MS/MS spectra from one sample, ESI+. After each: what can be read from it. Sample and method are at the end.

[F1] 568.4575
[81.070, 0.28](C6H9+)  [84.081, 0.15](C5H10N+)  [95.085, 0.11](C7H11+)  [102.091, 0.62](C5H12NO+)  [123.117, 0.35](C9H15+)  [284.297, 0.04]  [311.295, 0.72](C20H39O2+)  [368.352, 1.00](C23H46NO2+)  [394.369, 0.05](C25H48NO2+ (loss of C8H14O4))  [568.458, 0.65](C33H62NO6+ precursor)
Assignment: Ion C33H62NO6+, likely [M+H]+ of C33H61NO6; structure open. Class: Fatty Acyls. Confidence 0.96. Eluted at 574 s.
Structure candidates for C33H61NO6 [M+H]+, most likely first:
CCCCCCCCCCCCCCCCCC(=O)OCCN1C(C)(C)CC(OC(=O)CCC(=O)O)CC1(C)C (in silico), p=0.22
other, p=0.78

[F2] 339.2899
[71.086, 0.08](C5H11+)  [79.054, 0.11](C6H7+)  [81.070, 0.32](C6H9+)  [83.086, 0.36](C6H11+)  [85.101, 0.06](C6H13+)  [93.070, 0.19](C7H9+)  [95.086, 0.33](C7H11+)  [97.065, 0.08](C6H9O+)  [97.101, 0.24](C7H13+)  [107.086, 0.12](C8H11+)  [109.101, 0.16](C8H13+)  [111.117, 0.07](C8H15+)  [121.101, 0.19]  [135.117, 0.14](C10H15+)  [149.132, 0.08](C11H17+ (loss of C10H22O3))  [247.242, 0.04](C18H31+ (loss of C3H8O3))  [265.253, 0.06](C18H33O+ (loss of C3H6O2))  [339.289, 1.00](C21H39O3+ precursor)
Assignment: Composition C21H39O3+; not identified further. Class: Glycerolipids. Confidence 1.00. Eluted at 531 s.

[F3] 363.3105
[71.086, 0.25](C5H11+)  [85.101, 0.22](C6H13+)  [89.060, 1.00]  [107.070, 0.10](C4H11O3+)  [133.086, 0.38]  [151.097, 0.07](C6H15O4+)  [177.113, 0.06]  [195.123, 0.19](C8H19O5+ (loss of C12H24))  [331.261, 0.06]
Assignment: Composition C20H43O5+; not identified further. Class: Organooxygen compounds. Confidence 0.99. Eluted at 540 s.

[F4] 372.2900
[81.070, 0.06](C6H9+)  [93.070, 0.08](C7H9+)  [95.086, 0.05](C7H11+)  [121.065, 1.00](C8H9O+)  [138.091, 0.23](C8H12NO+)  [372.291, 0.14](C24H38NO2+ precursor)
Assignment: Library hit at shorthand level: FA 16:2 amide of tyramine | C24H37NO2 | [M+H]+. (N-acyl amide). Eluted at 540 s.

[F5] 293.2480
[79.055, 0.12](C6H7+)  [81.070, 1.00](C6H9+)  [83.086, 0.09](C6H11+)  [93.070, 0.19](C7H9+)  [95.086, 0.96](C7H11+ (loss of C12H22O2))  [107.086, 0.11](C8H11+ (loss of C11H22O2))  [109.101, 0.40](C8H13+ (loss of C11H20O2))  [121.101, 0.10]  [123.117, 0.23](C9H15+ (loss of C10H18O2))  [131.085, 0.07](C10H11+ (loss of C9H22O2))  [135.117, 0.10](C10H15+ (loss of C9H18O2))  [137.133, 0.12](C10H17+ (loss of C9H16O2))  [145.102, 0.06](C11H13+ (loss of C8H20O2))  [149.132, 0.07](C11H17+ (loss of C8H16O2))  [159.117, 0.10](C12H15+ (loss of C7H18O2))  [243.211, 0.11](C18H27+ (loss of CH6O2))  [261.221, 0.10](C18H29O+ (loss of CH4O))  [293.248, 0.20](C19H33O2+ precursor)
Assignment: Ion C19H33O2+, likely [M+H]+ of C19H32O2; structure open. Class: Fatty Acyls. Confidence 0.93. Eluted at 567 s.

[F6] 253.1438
[79.054, 0.22](C6H7+ (loss of C8H14O4))  [81.034, 0.21](C5H5O+ (loss of C9H16O3))  [81.070, 0.21](C6H9+ (loss of C8H12O4))  [83.049, 0.18](C5H7O+ (loss of C9H14O3))  [85.065, 0.08](C5H9O+ (loss of C9H12O3))  [91.054, 1.00](C7H7+ (loss of C7H14O4))  [93.070, 0.08](C7H9+ (loss of C7H12O4))  [95.049, 0.10](C6H7O+ (loss of C8H14O3))  [95.086, 0.08](C7H11+ (loss of C7H10O4))  [105.070, 0.34](C8H9+ (loss of C6H12O4))  [107.049, 0.12](C7H7O+ (loss of C7H14O3))  [117.070, 0.10](C9H9+ (loss of C5H12O4))  [119.086, 0.20](C9H11+ (loss of C5H10O4))  [133.101, 0.45](C10H13+ (loss of C4H8O4))  [149.096, 0.13](C10H13O+ (loss of C4H8O3))  [161.097, 0.21](C11H13O+ (loss of C3H8O3))  [179.107, 0.07](C11H15O2+ (loss of C3H6O2))  [253.144, 0.19](C14H21O4+ precursor)
Assignment: Composition C14H21O4+; not identified further. Confidence 1.00. Eluted at 569 s.

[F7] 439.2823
[71.086, 0.10](C5H11+)  [81.070, 0.07](C6H9+)  [85.101, 0.10](C6H13+)  [95.086, 0.09](C7H11+)  [98.984, 0.57](H4O4P+)  [109.101, 0.04](C8H13+)  [127.016, 0.16](C2H8O4P+)  [155.010, 0.58](C3H8O5P+)  [183.042, 1.00](C5H12O5P+)  [201.052, 0.04](C5H14O6P+)  [313.274, 0.54](C19H37O3+ (loss of C2H7O4P))
Assignment: Ion C21H44O7P+, likely [M+H]+ of C21H43O7P; structure open. Class: Glycerophospholipids. Confidence 0.97. Eluted at 542 s.
Structure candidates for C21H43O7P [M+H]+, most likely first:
CCCCCCCCCCCCCCCC(=O)OCC(O)COP(=O)(O)OCC, p=0.52
CCCCCCCCCCCCCCCC(=O)OCC(O)COP(=O)(OC)OC, p=0.07
other, p=0.41

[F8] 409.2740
[81.070, 0.37](C6H9+)  [91.054, 0.26](C7H7+)  [93.070, 0.54](C7H9+)  [95.049, 0.57](C6H7O+)  [95.086, 0.33](C7H11+)  [105.070, 0.85](C8H9+)  [107.085, 0.26](C8H11+)  [119.086, 0.67](C9H11+)  [133.101, 0.23](C10H13+)  [145.101, 0.41](C11H13+)  [147.081, 0.30](C10H11O+)  [147.117, 0.39](C11H15+)  [157.101, 0.31](C12H13+)  [165.091, 0.55](C10H13O2+)  [175.112, 0.23](C12H15O+)  [203.143, 0.24](C14H19O+)  [221.154, 1.00](C14H21O2+ (loss of C13H16O))  [409.273, 0.32](C27H37O3+ precursor)
Assignment: Composition C27H37O3+; not identified further. Class: Prenol lipids. Confidence 0.99. Eluted at 553 s.

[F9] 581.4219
[79.054, 0.83](C6H7+)  [81.070, 0.54](C6H9+)  [91.054, 0.46](C7H7+)  [93.070, 0.72](C7H9+)  [95.086, 0.34](C7H11+)  [105.070, 0.57](C8H9+)  [107.086, 0.31](C8H11+)  [109.101, 0.19](C8H13+)  [119.085, 0.36](C9H11+)  [121.101, 0.39]  [131.085, 0.33](C10H11+)  [133.101, 0.33](C10H13+)  [145.102, 0.41](C11H13+)  [147.117, 0.24](C11H15+)  [149.096, 0.18](C10H13O+)  [159.117, 0.23](C12H15+)  [275.201, 0.43](C18H27O2+)  [581.419, 1.00](C37H57O5+ precursor)
Assignment: The ion is best explained as C37H57O5+. Eluted at 577 s.

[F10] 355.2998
[81.070, 0.39](C6H9+)  [93.070, 0.28](C7H9+)  [95.049, 0.26](C6H7O+)  [95.086, 0.46](C7H11+)  [105.070, 0.19](C8H9+)  [107.086, 0.30](C8H11+)  [109.101, 0.36](C8H13+)  [119.086, 0.22](C9H11+)  [121.101, 0.28]  [123.117, 0.18](C9H15+)  [133.101, 0.24](C10H13+)  [135.117, 0.19](C10H15+)  [145.101, 0.21](C11H13+)  [147.117, 0.20](C11H15+)  [149.132, 0.15](C11H17+)  [159.117, 0.17](C12H15+ (loss of C13H24O))  [337.289, 0.28](C25H37+ (loss of H2O))  [355.300, 1.00](C25H39O+ precursor)
Assignment: Composition C25H39O+; not identified further. Confidence 0.99. Eluted at 547 s.

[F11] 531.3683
[79.054, 0.83](C6H7+)  [81.070, 0.61](C6H9+)  [91.054, 0.53](C7H7+)  [93.070, 1.00](C7H9+)  [95.086, 0.40](C7H11+)  [105.070, 0.42](C8H9+)  [107.085, 0.29](C8H11+)  [109.101, 0.18](C8H13+)  [119.086, 0.28](C9H11+)  [121.101, 0.36]  [133.101, 0.19](C10H13+)  [145.101, 0.21](C11H13+)  [147.117, 0.40](C11H15+)  [171.117, 0.29](C13H15+)  [207.138, 0.21](C13H19O2+)  [281.175, 0.34](C16H25O4+)  [307.227, 0.57](C19H31O3+)  [513.357, 0.64](C32H49O5+ (loss of H2O))
Assignment: Composition C32H51O6+; not identified further. Confidence 0.94. Eluted at 556 s.

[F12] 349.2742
[81.070, 0.06](C6H9+)  [95.085, 0.05](C7H11+)  [109.065, 0.10](C7H9O+)  [123.080, 0.17](C8H11O+)  [179.143, 1.00](C12H19O+ (loss of C10H18O2))  [331.262, 0.04](C22H35O2+ (loss of H2O))  [349.274, 0.61](C22H37O3+ precursor)
Assignment: Composition C22H37O3+; not identified further. Class: Fatty Acyls. Confidence 1.00. Eluted at 527 s.

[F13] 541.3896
[79.054, 1.00](C6H7+)  [81.070, 0.71](C6H9+)  [91.054, 0.63](C7H7+)  [93.070, 0.97](C7H9+)  [95.049, 0.25](C6H7O+)  [95.086, 0.57](C7H11+)  [105.070, 0.50](C8H9+)  [107.086, 0.34](C8H11+)  [119.086, 0.33](C9H11+)  [121.101, 0.35]  [129.069, 0.22](C10H9+)  [133.101, 0.19](C10H13+)  [145.101, 0.16](C11H13+)  [147.117, 0.49](C11H15+)  [161.133, 0.18](C12H17+)  [171.117, 0.37](C13H15+)  [207.137, 0.30](C13H19O2+)  [541.387, 0.69](C34H53O5+ precursor)
Assignment: Composition C34H53O5+; not identified further. Confidence 0.98. Eluted at 523 s.

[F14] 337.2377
[79.054, 0.40](C6H7+)  [81.070, 0.76](C6H9+)  [91.054, 0.49](C7H7+)  [93.070, 0.57](C7H9+)  [95.086, 0.43](C7H11+)  [105.070, 0.48](C8H9+)  [107.086, 0.50](C8H11+)  [109.101, 0.50](C8H13+)  [119.086, 0.25](C9H11+)  [121.101, 0.23]  [133.101, 1.00](C10H13+)  [149.096, 0.23](C10H13O+ (loss of C10H20O3))  [151.112, 0.86](C10H15O+ (loss of C10H18O3))  [179.107, 0.22](C11H15O2+ (loss of C9H18O2))  [197.153, 0.24](C12H21O2+ (loss of C8H12O2))  [273.185, 0.44](C18H25O2+ (loss of C2H8O2))  [291.196, 0.76](C18H27O3+ (loss of C2H6O))  [337.237, 0.33](C20H33O4+ precursor)
Assignment: Composition C20H33O4+; not identified further. Confidence 1.00. Eluted at 558 s.

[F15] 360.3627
[91.054, 0.75](C7H7+)  [119.086, 0.12](C9H11+)  [268.300, 0.27](C18H38N+ (loss of C7H8))  [269.106, 0.04]  [360.363, 1.00](C25H46N+ precursor)
Assignment: [M]+ of C25H46N: Cetalkonium, CCCCCCCCCCCCCCCC[N+](C)(C)Cc1ccccc1, or an isomer much like it. Confidence 0.97. Eluted at 548 s.
Structure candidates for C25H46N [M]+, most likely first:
Cetalkonium, CCCCCCCCCCCCCCCC[N+](C)(C)Cc1ccccc1, p=0.97
other, p=0.03

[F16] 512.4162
[71.086, 0.29](C5H11+)  [73.065, 0.06](C4H9O+)  [85.101, 0.20](C6H13+)  [87.044, 0.04](C4H7O2+)  [89.060, 1.00](C4H9O2+)  [99.117, 0.05](C7H15+)  [133.086, 0.47](C6H13O3+)  [177.112, 0.14](C8H17O4+)  [221.138, 0.04](C10H21O5+)  [257.248, 0.06](C16H33O2+)  [327.201, 0.07](C14H31O8+ (loss of C12H27N))  [495.389, 0.09](C26H55O8+ (loss of NH3))
Assignment: Level 3: related to the [M+NH4]+ ion of Polidocanol, CCCCCCCCCCCCOCCOCCOCCOCCOCCOCCOCCOCCOCCO, with -C4H8O2 (-88.0524 Da). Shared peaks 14, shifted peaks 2. Formula C26H54O8, [M+NH4]+. The formula is firmer than the structure. Eluted at 532 s.

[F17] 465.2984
[79.055, 0.05]  [81.070, 0.16](C6H9+)  [83.086, 0.15](C6H11+)  [93.070, 0.09](C7H9+)  [95.085, 0.19](C7H11+)  [97.101, 0.11](C7H13+)  [98.984, 0.36](H4O4P+)  [107.085, 0.06](C8H11+)  [109.101, 0.11](C8H13+)  [121.101, 0.07]  [127.015, 0.14](C2H8O4P+)  [135.117, 0.06](C10H15+)  [149.133, 0.05](C11H17+)  [155.010, 0.19](C3H8O5P+)  [183.042, 0.28](C5H12O5P+)  [201.052, 0.05](C5H14O6P+)  [339.289, 1.00](C21H39O3+ (loss of C2H7O4P))  [364.255, 0.05]
Assignment: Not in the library, but it fragments like LPA 18:1 offset by +28.0313 = +C2H4. 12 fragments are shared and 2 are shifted. That gives C23H45O7P ([M+H]+). Treat the relationship as a lead only. Eluted at 562 s.

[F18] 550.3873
[86.097, 0.28](C5H12N+)  [104.107, 0.87](C5H14NO+)  [125.000, 0.20](C2H6O4P+)  [184.073, 1.00](C5H15NO4P+)  [532.375, 0.09](C28H55NO6P+ (loss of H2O))  [550.385, 0.20](C28H57NO7P+ precursor)
Assignment: LPC 20:1, C28H56NO7P, [M+H]+; lysophosphatidylcholine by its class-specific fragments. Eluted at 525 s.

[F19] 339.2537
[71.086, 0.08](C5H11+)  [79.054, 0.05](C6H7+)  [81.070, 0.10](C6H9+)  [83.086, 0.10](C6H11+)  [93.070, 0.06](C7H9+)  [95.086, 0.10](C7H11+)  [97.101, 0.12](C7H13+)  [99.081, 0.07](C6H11O+)  [107.086, 0.05](C8H11+)  [109.101, 0.05](C8H13+)  [121.101, 0.06]  [125.096, 0.05](C8H13O+)  [275.201, 0.05](C18H27O2+ (loss of C2H8O2))  [293.211, 1.00](C18H29O3+ (loss of C2H6O))  [321.243, 0.14](C20H33O3+ (loss of H2O))
Assignment: Ion C20H35O4+, likely [M+H]+ of C20H34O4; structure open. Confidence 0.85. Eluted at 574 s.

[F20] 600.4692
[71.086, 0.22](C5H11+)  [73.065, 0.06](C4H9O+)  [85.101, 0.17](C6H13+)  [87.044, 0.06]  [89.060, 1.00](C4H9O2+)  [117.091, 0.05](C6H13O2+)  [121.101, 0.04]  [133.086, 0.52](C6H13O3+)  [177.112, 0.17](C8H17O4+)  [257.247, 0.10](C16H33O2+)  [301.273, 0.05](C18H37O3+)
Assignment: Polidocanol, C30H62O10, [M+NH4]+, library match (level 2). SMILES CCCCCCCCCCCCOCCOCCOCCOCCOCCOCCOCCOCCOCCO Chain isomers are possible. Class: Organic oxygen compounds / Organooxygen compounds. Eluted at 528 s.

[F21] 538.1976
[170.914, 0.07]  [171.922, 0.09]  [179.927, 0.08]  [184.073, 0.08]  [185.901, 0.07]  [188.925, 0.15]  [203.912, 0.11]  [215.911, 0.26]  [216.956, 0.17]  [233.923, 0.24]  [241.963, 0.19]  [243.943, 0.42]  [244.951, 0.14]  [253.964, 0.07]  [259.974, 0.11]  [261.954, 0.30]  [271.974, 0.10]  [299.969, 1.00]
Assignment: Unassigned. Eluted at 544 s.

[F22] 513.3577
[79.054, 1.00](C6H7+)  [81.070, 0.52](C6H9+)  [91.054, 0.54](C7H7+)  [93.070, 0.96](C7H9+)  [95.049, 0.23](C6H7O+)  [95.086, 0.31](C7H11+)  [105.070, 0.41](C8H9+)  [107.086, 0.22](C8H11+)  [117.070, 0.13](C9H9+)  [119.086, 0.31](C9H11+)  [121.101, 0.38]  [129.070, 0.16](C10H9+)  [133.101, 0.18](C10H13+)  [145.101, 0.14](C11H13+)  [147.117, 0.39](C11H15+)  [171.117, 0.28](C13H15+)  [207.138, 0.22](C13H19O2+)  [513.357, 0.57](C32H49O5+ precursor)
Assignment: Composition C32H49O5+; not identified further. Confidence 0.99. Eluted at 558 s.

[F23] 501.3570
[79.054, 0.77](C6H7+)  [81.070, 0.73](C6H9+)  [83.086, 0.17](C6H11+)  [91.054, 0.37](C7H7+)  [93.070, 1.00](C7H9+)  [95.086, 0.28](C7H11+)  [105.070, 0.21](C8H9+)  [107.085, 0.38](C8H11+)  [109.101, 0.12](C8H13+)  [119.086, 0.12](C9H11+)  [121.101, 0.57]  [131.086, 0.18](C10H11+)  [133.101, 0.12](C10H13+)  [135.116, 0.15](C10H15+)  [145.101, 0.11](C11H13+)  [149.132, 0.35](C11H17+)  [159.117, 0.22](C12H15+)  [501.357, 0.88](C31H49O5+ precursor)
Assignment: Composition C31H49O5+; not identified further. Confidence 0.91. Eluted at 547 s.

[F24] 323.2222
[81.070, 0.14](C6H9+)  [95.086, 0.04](C7H11+)  [107.085, 0.04](C8H11+)  [109.065, 0.07](C7H9O+)  [111.044, 0.14](C6H7O2+)  [135.117, 0.05](C10H15+ (loss of C9H16O4))  [137.060, 1.00](C8H9O2+ (loss of C11H22O2))  [147.117, 0.06](C11H15+ (loss of C8H16O4))  [161.096, 0.06](C11H13O+ (loss of C8H18O3))  [175.112, 0.05](C12H15O+ (loss of C7H16O3))  [203.179, 0.05](C15H23+ (loss of C4H8O4))  [231.175, 0.12](C16H23O+ (loss of C3H8O3))  [249.185, 0.12](C16H25O2+ (loss of C3H6O2))  [277.180, 0.50](C17H25O3+ (loss of C2H6O))  [295.191, 0.16](C17H27O4+ (loss of C2H4))
Assignment: Composition C19H31O4+; not identified further. Confidence 0.99. Eluted at 563 s.

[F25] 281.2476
[71.086, 0.75](C5H11+)  [79.054, 0.23](C6H7+)  [81.070, 1.00](C6H9+)  [83.086, 0.30](C6H11+ (loss of C12H22O2))  [93.070, 0.13](C7H9+ (loss of C11H24O2))  [95.086, 0.51](C7H11+ (loss of C11H22O2))  [97.101, 0.31](C7H13+ (loss of C11H20O2))  [105.070, 0.18](C8H9+ (loss of C10H24O2))  [107.086, 0.30](C8H11+ (loss of C10H22O2))  [109.101, 0.34](C8H13+ (loss of C10H20O2))  [111.117, 0.13](C8H15+ (loss of C10H18O2))  [119.086, 0.14](C9H11+ (loss of C9H22O2))  [121.101, 0.13]  [123.117, 0.33](C9H15+ (loss of C9H18O2))  [133.101, 0.21](C10H13+ (loss of C8H20O2))  [141.128, 0.37](C9H17O+ (loss of C9H16O))  [147.117, 0.13](C11H15+ (loss of C7H18O2))  [245.227, 0.16](C18H29+ (loss of 2 H2O))
Assignment: Composition C18H33O2+; not identified further. Class: Fatty Acyls. Confidence 1.00. Eluted at 551 s.

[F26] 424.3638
[71.086, 0.21](C5H11+)  [85.101, 0.16](C6H13+)  [89.060, 1.00]  [97.101, 0.04](C7H13+)  [133.086, 0.39]  [177.112, 0.07]  [239.149, 0.22](C10H23O6+ (loss of C12H27N))  [407.337, 0.22](C22H47O6+ (loss of NH3))
Assignment: [M+NH4]+ of C22H46O6: Laureth-5, CCCCCCCCCCCCOCCOCCOCCOCCOCCO, or an isomer much like it. Class: Organooxygen compounds. Confidence 0.94. Eluted at 536 s.
Structure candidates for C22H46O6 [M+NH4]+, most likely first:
Laureth-5, CCCCCCCCCCCCOCCOCCOCCOCCOCCO, p=0.41
other, p=0.59

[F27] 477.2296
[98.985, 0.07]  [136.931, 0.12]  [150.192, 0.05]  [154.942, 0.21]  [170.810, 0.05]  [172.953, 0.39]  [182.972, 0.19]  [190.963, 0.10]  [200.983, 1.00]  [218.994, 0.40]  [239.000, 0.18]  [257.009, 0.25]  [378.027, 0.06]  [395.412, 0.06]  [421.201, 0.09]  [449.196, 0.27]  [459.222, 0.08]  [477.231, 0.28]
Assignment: Unassigned. Eluted at 543 s.

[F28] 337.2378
[79.054, 0.11](C6H7+)  [81.070, 0.11](C6H9+)  [83.086, 0.08](C6H11+)  [91.054, 0.06](C7H7+)  [93.070, 0.10](C7H9+)  [95.086, 0.08](C7H11+)  [97.101, 0.17](C7H13+)  [105.070, 0.07](C8H9+)  [107.086, 0.11](C8H11+)  [119.086, 0.07](C9H11+)  [125.096, 0.15](C8H13O+)  [131.086, 0.05](C10H11+)  [135.080, 0.06](C9H11O+)  [217.143, 0.05](C11H21O4+ (loss of C9H12))  [223.133, 0.11](C13H19O3+ (loss of C7H14O))  [273.185, 0.08](C18H25O2+ (loss of C2H8O2))  [291.195, 1.00](C18H27O3+ (loss of C2H6O))  [319.227, 0.31](C20H31O3+ (loss of H2O))
Assignment: Composition C20H33O4+; not identified further. Confidence 0.99. Eluted at 537 s.

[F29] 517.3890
[79.054, 0.19](C6H7+)  [81.070, 0.33](C6H9+)  [91.054, 0.18](C7H7+)  [93.070, 0.27](C7H9+)  [95.086, 0.28](C7H11+)  [105.070, 0.21](C8H9+)  [107.086, 0.20](C8H11+)  [109.101, 0.19](C8H13+)  [119.085, 0.26](C9H11+)  [121.101, 0.17]  [131.085, 0.21](C10H11+)  [133.101, 0.23](C10H13+)  [145.101, 0.19](C11H13+)  [147.117, 0.22](C11H15+)  [159.117, 0.12](C12H15+)  [425.342, 0.17](C29H45O2+ (loss of C3H8O3))  [499.377, 0.17](C32H51O4+ (loss of H2O))  [517.390, 1.00](C32H53O5+ precursor)
Assignment: Composition C32H53O5+; not identified further. Confidence 0.98. Eluted at 549 s.

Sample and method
The study covers: Homo sapiens, Solanum lycopersicum
Instrument: Q Exactive
Preparation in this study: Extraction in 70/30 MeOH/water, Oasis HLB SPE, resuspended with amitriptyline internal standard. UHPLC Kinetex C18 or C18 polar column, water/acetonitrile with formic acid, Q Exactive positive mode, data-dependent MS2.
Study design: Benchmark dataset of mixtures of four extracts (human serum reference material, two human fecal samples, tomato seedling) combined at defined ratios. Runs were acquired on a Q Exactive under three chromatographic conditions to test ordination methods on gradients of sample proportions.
Sample: material: mixture of extracts; group: mixture percent fecal 1_fecal 2_tomato_serum: 0_0_75_25; extract: 70/30 methanol/water, SPE; method: C18-polar chromatography, positive mode, Q Exactive
Project: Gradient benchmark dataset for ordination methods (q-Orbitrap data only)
